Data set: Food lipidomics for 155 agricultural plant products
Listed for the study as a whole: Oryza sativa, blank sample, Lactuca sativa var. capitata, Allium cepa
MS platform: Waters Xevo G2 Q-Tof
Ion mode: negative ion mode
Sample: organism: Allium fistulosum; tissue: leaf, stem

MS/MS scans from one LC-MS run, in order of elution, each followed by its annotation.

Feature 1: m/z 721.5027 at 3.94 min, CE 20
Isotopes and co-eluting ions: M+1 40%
strong (>30%): 255.2332 [C16H31O2-] 721.5093 [precursor]
medium (5-30%): 256.2355
weak (<5%): 152.9976 257.2382
What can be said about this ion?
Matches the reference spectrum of PG 16:0_16:0: C38H75O10P, ion [M-H]-. (phosphatidylglycerol (or its isomer BMP))

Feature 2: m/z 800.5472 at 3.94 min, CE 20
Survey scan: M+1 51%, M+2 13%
strong (>30%): 255.2357 277.2173 [C18H29O2-] 740.5223 [C41H75NO8P- (loss of C2H4O2)] 741.5258
medium (5-30%): 278.2227 278.3272 279.2324 [C18H31O2-] 743.5082
weak (<5%): 253.2159 [C16H29O2-] 256.2354 480.3197 740.5936 742.5045 [C40H73NO9P- (loss of C3H6O)] 800.5504 [precursor]
Identity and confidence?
Ion C43H79NO10P-, likely [M+HCOO]- of C42H78NO8P; structure open. Likely class: Glycerophospholipids.

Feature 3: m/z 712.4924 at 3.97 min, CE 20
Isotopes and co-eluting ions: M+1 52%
strong (>30%): 255.2304 277.2168 [C18H29O2-]
medium (5-30%): 256.2394 278.2236 [C18H30O2-•] 452.2762 [C21H43NO7P-] 712.4897 [precursor]
Annotation?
Ion C39H71NO8P-, likely [M-H]- of C39H72NO8P; structure open. Likely class: Glycerophospholipids.

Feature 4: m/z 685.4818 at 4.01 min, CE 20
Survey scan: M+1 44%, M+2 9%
strong (>30%): 255.2336 [C16H31O2-] 279.2329 [C18H31O2-]
medium (5-30%): 256.2355 280.2005 280.2361 685.4749 [precursor]
weak (<5%): 281.2444 423.2501 [C20H40O7P-]
What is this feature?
Ion C38H70O8P-, likely [M-H]- of C38H71O8P; structure open.
Possible structures for C38H71O8P [M-H]- (probability): CCCCCC=CCC=CCCCCCCCC(=O)OCC(COP(=O)(O)OC)OC(=O)CCCCCCCCCCCCCCC (in silico): 13%; CCCCCCC=CCCCCCCCC(=O)OCC(COP(=O)(O)OC)OC(=O)CCCCCCCC=CCCCCCCCC: 11%; CCCCCCCC=CCCCCCCCC(=O)OCC(COP(=O)(O)OC)OC(=O)CCCCCCCC=CCCCCCCC: 4%; other: 72%

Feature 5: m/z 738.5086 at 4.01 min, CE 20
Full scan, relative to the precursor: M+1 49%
strong (>30%): 279.2325 [C18H31O2-]
medium (5-30%): 277.2145 280.2377 738.5085 [precursor]
What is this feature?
[M-H]- of PE 18:2_18:2, C41H74NO8P (rule-based lipid annotation).

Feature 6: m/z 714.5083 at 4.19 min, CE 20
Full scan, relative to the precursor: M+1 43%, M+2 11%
strong (>30%): 255.2331 [C16H31O2-] 279.2327 [C18H31O2-]
medium (5-30%): 256.2396 280.2380 714.5086 [precursor]
What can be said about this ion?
Ion C39H73NO8P-, likely [M-H]- of C39H74NO8P; structure open. Likely class: Glycerophospholipids.

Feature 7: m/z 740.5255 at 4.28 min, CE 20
strong (>30%): 279.2326 [C18H31O2-] 281.2477 [C18H33O2-]
medium (5-30%): 255.2346 [C16H31O2-] 280.2306 740.5278 [precursor]
weak (<5%): 256.2383 479.2842
Best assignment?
Ion C41H75NO8P-, likely [M-H]- of C41H76NO8P; structure open. Likely class: Glycerophospholipids.

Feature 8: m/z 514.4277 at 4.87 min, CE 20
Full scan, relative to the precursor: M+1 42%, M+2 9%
strong (>30%): 136.0405 [C7H6NO2-] 377.3802 [C26H49O-] 470.4366 [C32H56NO- (loss of CO2)] 514.4271 [precursor]
medium (5-30%): 378.3859 471.4409 472.4406
weak (<5%): 377.3211
Annotation?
Composition C33H56NO3-; not identified further. Likely class: Benzene and substituted derivatives.

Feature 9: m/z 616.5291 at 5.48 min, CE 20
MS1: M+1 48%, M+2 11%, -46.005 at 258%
strong (>30%): 570.4926 [C37H64NO3- (loss of C2H6O)] 570.5379
medium (5-30%): 258.0487
Identity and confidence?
Composition C39H70NO4-; not identified further. Another ion of the same compound would help confirm this.

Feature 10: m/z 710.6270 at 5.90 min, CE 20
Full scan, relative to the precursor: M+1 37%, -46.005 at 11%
strong (>30%): 664.6227 [C42H82NO4- (loss of CH2O2)] 665.6318
medium (5-30%): 235.2162 265.2180 [C17H29O2-] 367.3686 368.3658 410.4018 [C26H52NO2-] 411.4075 420.3722 422.4008 [C27H52NO2-] 653.8436 665.8297 666.6245
weak (<5%): 253.2205 276.2345 366.3721 392.3744 423.4050 647.6109
Best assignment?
Composition C43H84NO6-; not identified further. Likely class: Sphingolipids.

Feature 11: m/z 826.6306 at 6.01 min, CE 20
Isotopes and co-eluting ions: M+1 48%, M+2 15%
strong (>30%): 279.2313 [C18H31O2-] 367.3518 826.6330 [precursor]
medium (5-30%): 280.2356 368.3653
What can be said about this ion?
Ion C47H89NO8P-, likely [M-H]- of C47H90NO8P; structure open.
